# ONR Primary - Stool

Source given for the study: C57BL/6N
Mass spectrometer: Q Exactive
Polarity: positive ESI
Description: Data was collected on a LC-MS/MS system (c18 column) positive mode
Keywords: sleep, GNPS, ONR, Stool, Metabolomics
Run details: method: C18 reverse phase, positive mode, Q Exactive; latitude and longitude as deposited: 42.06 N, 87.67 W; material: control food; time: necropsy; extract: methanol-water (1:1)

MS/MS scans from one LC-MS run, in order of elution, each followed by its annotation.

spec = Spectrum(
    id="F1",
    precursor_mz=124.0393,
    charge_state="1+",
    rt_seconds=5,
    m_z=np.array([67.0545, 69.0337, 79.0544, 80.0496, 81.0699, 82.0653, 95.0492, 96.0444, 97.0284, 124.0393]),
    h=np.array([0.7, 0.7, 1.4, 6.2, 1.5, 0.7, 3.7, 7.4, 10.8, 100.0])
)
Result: Likely formula C6H5NO2 ([M+H]+, ion C6H6NO2+). Class: Pyridines and derivatives.
Candidates for C6H5NO2 [M+H]+, with the chance of each: nicotinic acid, O=C(O)c1cccnc1 (0.46); Isonicotinic acid, O=C(O)c1ccncc1 (0.07); none of these (0.47)
Fragment ions: 124.0393: C6H6NO2+ precursor; 97.0284: C5H5O2+ (HCN lost); 96.0444: C5H6NO+ (CO lost); 80.0496: C5H6N+ (CO2 lost); 69.0337: C4H5O+ (C2HNO lost)

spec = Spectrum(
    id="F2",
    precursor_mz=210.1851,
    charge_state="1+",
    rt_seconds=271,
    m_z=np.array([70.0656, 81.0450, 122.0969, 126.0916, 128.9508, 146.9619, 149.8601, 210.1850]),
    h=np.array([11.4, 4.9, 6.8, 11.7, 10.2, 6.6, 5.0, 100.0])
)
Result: The ion is C13H24NO+.
Candidates for C13H23NO [M+H]+, with the chance of each: CC(C)C=C1CN2CCCC2C(C)(O)C1 (0.20); CC(C=C1CC(C)C2CCCN2C1)CO (in silico) (0.03); none of these (0.77)
Fragment ions: 210.1850: C13H24NO+ precursor; 126.0916: C7H12NO+ (C6H12 lost); 122.0969: C8H12N+ (C5H12O lost); 70.0656: C4H8N+

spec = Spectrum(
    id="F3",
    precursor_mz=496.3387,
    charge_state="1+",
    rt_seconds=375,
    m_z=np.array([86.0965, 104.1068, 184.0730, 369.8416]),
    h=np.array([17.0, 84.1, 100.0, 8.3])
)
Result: The ion is C24H51NO7P+. Class: Glycerophospholipids.
Fragment ions: 184.0730: C5H15NO4P+; 104.1068: C5H14NO+; 86.0965: C5H12N+
